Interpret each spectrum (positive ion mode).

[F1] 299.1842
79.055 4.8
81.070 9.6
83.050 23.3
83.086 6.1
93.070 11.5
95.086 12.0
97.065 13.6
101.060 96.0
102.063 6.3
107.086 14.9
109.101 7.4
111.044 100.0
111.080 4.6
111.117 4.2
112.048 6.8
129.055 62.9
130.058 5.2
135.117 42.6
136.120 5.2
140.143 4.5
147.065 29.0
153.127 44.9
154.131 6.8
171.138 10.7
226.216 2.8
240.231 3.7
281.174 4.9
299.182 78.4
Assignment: Unassigned. Eluted at 258 s.

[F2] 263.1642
79.055 21.5 <C6H7+>
81.070 21.8 <C6H9+>
91.055 18.3 <C7H7+>
93.070 24.1 <C7H9+>
95.086 21.0 <C7H11+>
105.070 14.9 <C8H9+>
107.086 34.1 <C8H11+>
109.101 13.8 <C8H13+>
117.070 13.5 <C9H9+>
119.086 30.5 <C9H11+>
121.101 20.3 <C9H13+>
131.085 15.7 <C10H11+>
133.101 16.8
135.080 30.4 <C9H11O+>
143.086 12.4 <C11H11+>
145.101 20.5 <C11H13+>
147.080 12.8 <C10H11O+>
149.096 14.2 <C10H13O+>
161.096 15.7 <C11H13O+>
199.148 53.1 <C15H19+ loss of CH2O2 + H2O>
217.158 33.9 <C15H21O+ loss of CH2O2>
218.159 12.8
219.174 24.3 <C15H23O+ loss of CO2>
227.143 18.5 <C16H19O+ loss of 2 H2O>
245.153 57.4 <C16H21O2+ loss of H2O>
246.156 12.9
247.170 12.2
263.164 100.0 <C16H23O3+ precursor>
Assignment: Composition C16H23O3+; not identified further. Eluted at 236 s.

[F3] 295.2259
79.055 9.9 <C6H7+>
81.070 19.3 <C6H9+>
83.086 10.0 <C6H11+>
85.065 7.2 <C5H9O+>
91.056 7.3
93.070 13.9 <C7H9+>
95.086 26.7 <C7H11+>
97.102 10.1 <C7H13+>
99.081 9.8 <C6H11O+>
105.070 8.9 <C8H9+>
107.049 8.3 <C7H7O+>
107.086 15.6 <C8H11+>
109.101 18.0 <C8H13+>
119.086 9.5 <C9H11+>
121.101 14.6 <C9H13+>
123.081 12.9 <C8H11O+>
125.096 11.0 <C8H13O+>
133.065 7.4 <C9H9O+>
133.103 10.0
135.117 13.6 <C10H15+>
137.096 8.7 <C9H13O+>
147.117 7.4 <C11H15+>
171.138 100.0 <C10H19O2+>
172.141 25.9
177.166 10.0
211.075 21.5
277.216 29.2 <C18H29O2+ loss of H2O>
278.219 7.1
Assignment: Composition C18H31O3+; not identified further. Eluted at 259 s.

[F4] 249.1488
79.055 6.1 <C6H7+>
81.070 9.3 <C6H9+>
91.055 7.2 <C7H7+>
93.070 12.9 <C7H9+>
95.049 8.6 <C6H7O+>
95.086 8.1 <C7H11+>
105.070 8.7 <C8H9+>
107.049 8.9 <C7H7O+>
107.086 8.6 <C8H11+>
109.101 5.9 <C8H13+>
119.086 10.3 <C9H11+>
121.065 15.4 <C8H9O+>
123.080 6.7 <C8H11O+>
131.086 6.5 <C10H11+>
133.065 5.4 <C9H9O+>
133.103 7.1
135.080 14.0 <C9H11O+>
143.085 6.4 <C11H11+>
145.103 6.5
147.080 6.5 <C10H11O+>
171.117 6.5 <C13H15+ loss of C2H6O3>
175.148 6.2 <C13H19+ loss of C2H2O3>
185.132 16.7 <C14H17+ loss of CH2O2 + H2O>
203.143 23.5 <C14H19O+ loss of CH2O2>
213.127 13.9 <C15H17O+ loss of 2 H2O>
231.138 34.5 <C15H19O2+ loss of H2O>
232.142 6.4
249.148 100.0 <C15H21O3+ precursor>
Assignment: Composition C15H21O3+; not identified further. Eluted at 218 s.

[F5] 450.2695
79.055 2.5
81.070 2.6
83.086 7.4 <C6H11+>
93.070 2.5
97.102 26.9 <C7H13+>
98.105 2.2
107.086 8.6 <C8H11+>
109.101 2.1
125.096 43.8 <C8H13O+>
126.099 4.8
135.080 4.8 <C9H11O+>
143.106 3.0
153.091 4.8 <C9H13O2+>
171.101 10.8 <C9H15O3+>
189.112 50.9 <C9H17O4+>
190.115 5.4
227.128 100.0 <C12H19O4+>
228.131 14.7
245.138 48.5 <C12H21O5+>
246.141 7.2
328.107 5.3
370.119 2.8
397.222 19.6 <C21H33O7+ loss of 2 H2O + NH3>
398.225 5.6
410.080 3.6
415.232 56.3 <C21H35O8+ loss of H2O + NH3>
416.236 17.8
417.238 1.9
Assignment: Tentative composition C21H40NO9+. Eluted at 243 s.

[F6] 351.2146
81.070 6.8 <C6H9+>
93.070 6.7 <C7H9+>
95.086 7.7 <C7H11+>
105.071 7.1
107.086 21.6 <C8H11+>
109.101 6.8 <C8H13+>
119.086 6.4 <C9H11+>
121.103 8.3
145.101 6.6 <C11H13+>
147.119 6.5
159.119 13.0
167.107 29.3
173.132 47.8 <C13H17+>
174.136 6.6
185.133 6.7 <C14H17+>
189.164 8.0
199.148 8.9 <C15H19+>
201.164 7.1 <C15H21+>
203.107 8.1
241.195 20.4 <C18H25+>
243.211 22.7 <C18H27+>
259.206 19.9 <C18H27O+ loss of C2H4O4>
269.190 6.2 <C19H25O+ loss of CH6O4>
287.200 47.2 <C19H27O2+ loss of CH2O2 + H2O>
288.204 12.4
305.210 11.1 <C19H29O3+ loss of CH2O2>
333.206 100.0 <C20H29O4+ loss of H2O>
334.209 28.4
Assignment: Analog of Gibberellin A12 (C=C1CC23CC1CCC2C1(C)CCCC(C)(C(=O)O)C1C3C(=O)O); mass difference +18.0106, +H2O. Ion formula C20H31O5+. The scaffold is a hypothesis. Eluted at 260 s.

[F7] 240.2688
81.070 0.7
100.112 3.4 <C6H14N+>
105.034 4.5
106.037 4.6
123.117 0.8
140.143 0.6
142.159 23.1 <C9H20N+ loss of C7H14>
143.162 2.7
163.075 2.3
164.079 6.4
182.190 1.5 <C12H24N+ loss of C4H10>
184.206 17.7 <C12H26N+ loss of C4H8>
185.209 2.8
186.222 1.1 <C12H28N+ loss of C4H6>
240.268 100.0 <C16H34N+ precursor>
Assignment: C16H34N+; most likely C16H34N as [M]+. No structure assigned. Class: Organonitrogen compounds. Eluted at 226 s.
Candidates for C16H34N [M]+, with the chance of each: [(E)-but-2-enyl]-tributylazanium, CC=CC[N+](CCCC)(CCCC)CCCC, p=0.28; tributyl(2-methylprop-2-enyl)azanium, C=C(C)C[N+](CCCC)(CCCC)CCCC, p=0.16; not listed, p=0.56

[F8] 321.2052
81.070 11.0 <C6H9+>
91.055 35.3 <C7H7+>
95.086 12.8 <C7H11+>
99.081 40.1 <C6H11O+>
105.070 9.3 <C8H9+>
119.086 13.2 <C9H11+>
127.075 85.6 <C7H11O2+>
131.086 9.1 <C10H11+>
145.101 10.7 <C11H13+>
147.117 37.0 <C11H15+>
159.119 12.5
161.132 18.1 <C12H17+>
171.117 36.7 <C13H15+>
173.132 17.3 <C13H17+>
177.127 30.1 <C12H17O+>
187.148 19.4 <C14H19+>
189.127 16.6 <C13H17O+>
217.122 44.7 <C14H17O2+>
223.132 15.5 <C13H19O3+ loss of C6H10O>
228.232 15.0
239.179 15.6 <C18H23+ loss of CH6O4>
257.190 100.0 <C18H25O+ loss of CH2O2 + H2O>
258.193 23.0
275.200 38.1 <C18H27O2+ loss of CH2O2>
276.203 9.3
285.184 15.2 <C19H25O2+ loss of 2 H2O>
303.195 21.8 <C19H27O3+ loss of H2O>
321.205 86.7 <C19H29O4+ precursor>
Assignment: C19H29O4+; most likely C19H28O4 as [M+H]+. No structure assigned. Eluted at 257 s.

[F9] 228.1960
81.070 40.3 <C6H9+>
83.086 37.7 <C6H11+>
85.065 8.0 <C5H9O+>
90.056 9.3
91.055 7.9 <C7H7+>
93.070 14.5 <C7H9+>
95.086 100.0 <C7H11+>
96.090 8.7
97.065 7.7 <C6H9O+>
97.102 31.9 <C7H13+>
105.070 6.8 <C8H9+>
107.086 10.4 <C8H11+>
109.101 75.0 <C8H13+>
110.106 6.8
111.081 11.3 <C7H11O+>
119.086 18.3 <C9H11+>
123.117 11.0 <C9H15+>
133.101 20.4
137.096 10.2
147.117 12.1 <C11H15+ loss of C2H11NO2>
149.132 7.9 <C11H17+ loss of C2H9NO2>
151.112 7.4 <C10H15O+ loss of C3H11NO>
151.148 11.0 <C11H19+ loss of C2H7NO2>
175.148 69.2 <C13H19+ loss of 2 H2O + NH3>
176.154 9.6
193.158 30.7 <C13H21O+ loss of H2O + NH3>
211.169 12.4 <C13H23O2+ loss of NH3>
228.197 17.0 <C13H26NO2+ precursor>
Assignment: Composition C13H26NO2+; not identified further. Class: Fatty Acyls. Eluted at 254 s.

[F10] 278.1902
84.081 7.1 <C5H10N+>
91.055 29.8 <C7H7+ benzyl/tropylium>
92.058 2.5
105.070 24.4 <C8H9+>
106.073 2.3
115.055 0.6 <C9H7+>
117.070 22.7 <C9H9+>
118.073 2.2
129.070 2.3 <C10H9+>
141.069 1.2 <C11H9+>
155.085 7.1 <C12H11+>
156.089 1.1
178.078 2.3
179.085 2.6 <C14H11+ loss of C6H13N>
191.085 12.7 <C15H11+ loss of C5H13N>
192.089 2.5
193.101 1.4 <C15H13+ loss of C5H11N>
203.085 0.8
204.093 1.5
205.101 5.3 <C16H13+ (*C=C1c2ccccc2CCc2ccccc21)>
206.104 0.9
207.116 1.0 <C16H15+ (*C=C1c2ccccc2CCc2ccccc21)>
218.109 5.8 <C17H14+•>
219.112 1.3
231.116 0.7
233.132 39.3 <C18H17+ loss of C2H7N>
234.135 9.0
278.190 100.0 <C20H24N+ precursor>
Assignment: Amitriptyline, C20H23N, [M+H]+, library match (level 2). SMILES CN(C)CCC=C1c2ccccc2CCc2ccccc21. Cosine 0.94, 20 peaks. Eluted at 235 s.

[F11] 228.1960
81.070 40.0 <C6H9+>
83.086 39.6 <C6H11+>
93.070 12.7 <C7H9+>
95.086 100.0 <C7H11+>
96.089 8.4
97.065 8.9 <C6H9O+>
97.101 30.3 <C7H13+>
105.070 6.8 <C8H9+>
107.086 8.7 <C8H11+>
109.101 68.2 <C8H13+>
110.105 6.7
111.081 11.8 <C7H11O+>
119.086 17.8 <C9H11+>
123.080 6.1 <C8H11O+>
123.117 8.9 <C9H15+>
133.101 22.4
135.117 7.1 <C10H15+ loss of C3H11NO2>
137.096 8.9
142.159 10.7 <C9H20N+ loss of C4H6O2>
147.117 12.7 <C11H15+ loss of C2H11NO2>
149.132 7.6 <C11H17+ loss of C2H9NO2>
151.148 12.2 <C11H19+ loss of C2H7NO2>
175.148 71.4 <C13H19+ loss of 2 H2O + NH3>
176.151 12.5
193.158 33.9 <C13H21O+ loss of H2O + NH3>
194.162 6.3
211.167 9.7
228.196 16.3 <C13H26NO2+ precursor>
Assignment: Composition C13H26NO2+; not identified further. Eluted at 248 s.

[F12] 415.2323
79.055 7.6 <C6H7+>
81.070 7.5 <C6H9+>
83.050 2.7
83.086 22.3 <C6H11+>
93.070 5.5 <C7H9+>
97.102 81.9 <C7H13+>
98.105 6.6
107.086 20.5 <C8H11+>
108.089 2.3
111.081 3.6
125.096 100.0 <C8H13O+>
126.099 9.9
135.080 9.2 <C9H11O+>
143.107 6.6 <C8H15O2+>
153.091 8.0 <C9H13O2+>
167.070 3.0
171.101 13.5 <C9H15O3+>
189.112 72.3 <C9H17O4+>
190.115 9.2
227.127 45.7 <C12H19O4+>
228.131 7.3
245.138 2.7
265.143 2.4
312.289 2.7
314.269 3.6
397.222 10.2 <C21H33O7+ loss of H2O>
398.225 3.4
415.232 51.0 <C21H35O8+ precursor>
Assignment: Composition C21H35O8+; not identified further. Eluted at 243 s.

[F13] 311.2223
79.055 37.5 <C6H7+>
81.070 75.0 <C6H9+>
83.086 50.1 <C6H11+>
91.056 39.9
93.070 73.5 <C7H9+>
95.086 100.0 <C7H11+>
97.102 45.5 <C7H13+>
99.081 43.0 <C6H11O+>
105.070 47.6 <C8H9+>
107.086 81.3 <C8H11+>
109.065 37.1 <C7H9O+>
109.101 87.2 <C8H13+>
111.081 38.8 <C7H11O+>
119.086 50.9 <C9H11+>
121.101 70.2 <C9H13+>
123.080 42.4 <C8H11O+>
125.098 71.8
133.101 64.2
135.117 47.8 <C10H15+>
137.096 40.2 <C9H13O+>
139.112 47.2 <C9H15O+>
149.096 37.0 <C10H13O+>
151.112 40.9 <C10H15O+>
275.205 59.0
277.220 59.3
279.076 43.4
293.216 55.4
295.138 41.0
Assignment: Composition C18H31O4+; not identified further. Eluted at 232 s.
Candidates for C18H30O4 [M+H]+, with the chance of each: Sterebin A, CC(=O)C=CC1C(C)(O)C(O)C(O)C2C(C)(C)CCCC21C, p=0.10; not listed, p=0.90

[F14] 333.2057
81.070 13.9 <C6H9+>
91.056 13.2
95.086 19.4 <C7H11+>
101.060 39.3 <C5H9O2+>
105.071 13.1
107.086 23.4 <C8H11+>
111.044 57.4 <C6H7O2+>
129.055 49.5 <C6H9O3+>
135.117 27.4 <C10H15+>
145.101 13.0 <C11H13+>
147.065 36.4 <C6H11O4+>
153.127 45.6 <C10H17O+>
159.117 22.0 <C12H15+>
167.085 26.3 <C13H11+>
171.119 13.2
171.140 43.0
173.132 100.0 <C13H17+>
174.136 18.7
189.164 13.0 <C14H21+>
241.195 29.3 <C18H25+ loss of C2H4O4>
243.211 27.7 <C18H27+ loss of C2H2O4>
259.206 18.6 <C18H27O+ loss of C2H2O3>
269.190 17.5 <C19H25O+ loss of CH2O2 + H2O>
281.175 19.1 <C16H25O4+ loss of C4H4>
287.200 35.8 <C19H27O2+ loss of CH2O2>
299.185 23.3
315.201 13.4
333.205 67.0 <C20H29O4+ precursor>
Assignment: Tentative composition C20H29O4+. Eluted at 259 s.

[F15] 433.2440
79.055 5.3 <C6H7+>
81.070 7.4 <C6H9+>
83.086 14.3 <C6H11+>
89.060 4.9 <C4H9O2+>
91.055 2.8
93.070 4.6 <C7H9+>
97.102 53.2 <C7H13+>
98.105 4.9
107.086 16.6 <C8H11+>
109.101 3.7
117.091 3.4
125.096 82.9 <C8H13O+>
126.099 8.2
135.080 10.1 <C9H11O+>
143.106 6.0 <C8H15O2+>
153.091 9.2 <C9H13O2+>
171.101 16.8 <C9H15O3+>
189.112 91.8 <C9H17O4+>
190.115 10.1
227.127 100.0 <C12H19O4+>
228.131 15.8
245.138 96.1 <C12H21O5+>
246.141 14.9
265.143 5.1
397.222 17.9 <C21H33O7+ loss of 2 H2O>
398.225 4.5
415.232 32.5 <C21H35O8+ loss of H2O>
416.236 10.5
Assignment: Tentative composition C21H37O9+. Eluted at 238 s.

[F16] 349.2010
81.070 24.9 <C6H9+>
93.070 21.6 <C7H9+>
95.086 27.0 <C7H11+>
97.101 13.8 <C7H13+>
99.044 22.9 <C5H7O2+>
107.086 21.4 <C8H11+>
109.101 39.0 <C8H13+>
119.086 19.6 <C9H11+>
121.101 16.1 <C9H13+>
125.096 27.8 <C8H13O+>
133.101 14.6
145.086 25.0 <C7H13O3+>
145.101 12.4 <C11H13+>
147.116 12.9 <C11H15+>
155.107 30.0 <C9H15O2+>
159.116 13.9 <C12H15+>
171.118 17.9
173.117 74.4 <C9H17O3+>
174.121 13.1
183.140 13.4
189.113 23.9 <C9H17O4+>
215.143 22.0 <C15H19O+>
257.190 62.4 <C18H25O+ loss of C2H4O4>
258.193 17.2
277.216 15.3 <C18H29O2+ loss of C2O3>
285.184 23.8 <C19H25O2+ loss of CH2O2 + H2O>
331.190 22.4 <C20H27O4+ loss of H2O>
349.200 100.0 <C20H29O5+ precursor>
Assignment: Composition C20H29O5+; not identified further. Eluted at 234 s.

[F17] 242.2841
100.112 1.2 <C6H14N+>
130.159 0.7 <C8H20N+>
142.159 10.5 <C9H20N+>
143.162 1.1
184.206 2.7 <C12H26N+ loss of C4H10>
186.221 6.0 <C12H28N+ loss of C4H8>
187.225 1.0
242.284 100.0 <C16H36N+ precursor>
Assignment: Level 2: Tetrabutylammonium | C16H36N | [M]+ | CCCC[N+](CCCC)(CCCC)CCCC. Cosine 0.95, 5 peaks. Eluted at 237 s.

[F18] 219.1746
79.056 1.8
81.071 3.3
83.050 2.2
87.045 1.7
91.056 3.6
93.070 3.4 <C7H9+>
95.087 2.3
105.034 4.6 <C7H5O+>
105.070 3.2 <C8H9+>
107.087 2.1
109.103 2.3
119.086 5.0 <C9H11+>
121.101 3.0 <C9H13+ loss of C6H10O>
131.087 2.8
133.101 4.1
145.101 2.8 <C11H13+ loss of C4H10O>
147.119 2.3
157.101 6.7 <C12H13+ loss of C3H10O>
159.117 3.9 <C12H15+ loss of C3H8O>
161.096 2.7 <C11H13O+ loss of C4H10>
161.132 3.3 <C12H17+ loss of C3H6O>
163.078 2.9
175.114 1.9
175.150 2.2
185.135 2.0
203.143 17.7 <C14H19O+ loss of CH4>
204.147 2.7
219.174 100.0 <C15H23O+ precursor>
Assignment: Composition C15H23O+; not identified further. Eluted at 230 s.

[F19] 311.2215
81.070 34.7 <C6H9+>
83.086 21.7 <C6H11+>
91.056 17.0
93.071 26.1
95.050 22.7 <C6H7O+>
95.086 40.9 <C7H11+>
97.102 25.5 <C7H13+>
99.081 37.0 <C6H11O+>
107.086 31.4 <C8H11+>
109.101 33.6 <C8H13+>
119.086 23.1 <C9H11+>
121.103 24.4
125.096 24.6 <C8H13O+>
133.101 21.1
137.096 17.1 <C9H13O+>
139.112 32.1 <C9H15O+>
149.096 20.1 <C10H13O+>
151.112 21.8 <C10H15O+>
155.107 17.4 <C9H15O2+>
159.080 67.9 <C11H11O+>
163.111 30.8 <C11H15O+>
185.099 28.2
189.112 17.5 <C9H17O4+>
275.205 30.6
293.210 100.0 <C18H29O3+ loss of H2O>
294.213 28.0
295.231 22.7
311.225 31.2 <C18H31O4+ precursor>
Assignment: Composition C18H31O4+; not identified further. Eluted at 244 s.

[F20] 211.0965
81.070 2.0
91.055 1.6
93.070 2.5
95.050 5.3 <C6H7O+>
95.086 2.3
98.985 3.2
99.044 3.3
105.034 58.1 <C7H5O+>
105.070 1.9
106.037 5.5
107.086 3.9
109.065 2.1
109.101 2.0
119.086 2.7
121.101 1.8
123.081 1.5
125.096 2.0
133.101 2.4
135.080 2.3
149.060 100.0 <C9H9O2+ loss of C2H6O2>
149.095 3.8
150.063 12.1
151.112 2.3
153.091 5.1 <C9H13O2+ loss of C2H2O2>
166.122 3.9
175.075 3.8
193.086 3.4
193.122 2.6
Assignment: Composition C11H15O4+; not identified further. Eluted at 182 s.

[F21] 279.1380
79.055 4.1 <C6H7+>
81.070 4.6 <C6H9+>
91.055 4.2 <C7H7+>
107.049 10.9 <C7H7O+>
107.086 3.7 <C8H11+>
116.063 4.6
117.070 7.9 <C9H9+>
123.044 4.0 <C7H7O2+>
129.070 3.6 <C10H9+>
131.049 7.1 <C9H7O+>
133.065 4.0 <C9H9O+>
135.080 8.8 <C9H11O+>
145.065 3.5 <C10H9O+>
149.023 4.0
157.101 3.8 <C12H13+>
199.075 8.7 <C13H11O2+ loss of C6H8>
211.075 61.3 <C14H11O2+ loss of C5H8>
212.078 9.9
223.075 7.4 <C15H11O2+ loss of C4H8>
225.091 54.8 <C15H13O2+ loss of C4H6>
226.094 10.3
232.169 4.6
233.153 5.0
237.091 55.1 <C16H13O2+ loss of C3H6>
238.094 12.6
251.106 4.2 <C17H15O2+ loss of C2H4>
262.141 17.8
279.138 100.0 <C19H19O2+ precursor>
Assignment: Composition C19H19O2+; not identified further. Eluted at 187 s.

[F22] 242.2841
100.112 1.1 <C6H14N+>
130.159 0.7 <C8H20N+>
142.159 10.5 <C9H20N+>
143.162 1.0
184.206 2.4 <C12H26N+ loss of C4H10>
186.221 5.5 <C12H28N+ loss of C4H8>
187.225 0.8
242.284 100.0 <C16H36N+ precursor>
Assignment: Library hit: Tetrabutylammonium; C16H36N; [M]+; C(C)CC[N+](CCCC)(CCCC)CCCC. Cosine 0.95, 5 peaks. Eluted at 243 s.

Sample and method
Listed for the study as a whole: Homo sapiens, environmental samples
Instrument: Orbitrap (Q-Exactive)
Preparation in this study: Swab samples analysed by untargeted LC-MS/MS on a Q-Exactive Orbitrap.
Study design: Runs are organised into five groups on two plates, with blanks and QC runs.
Run details: material: swab
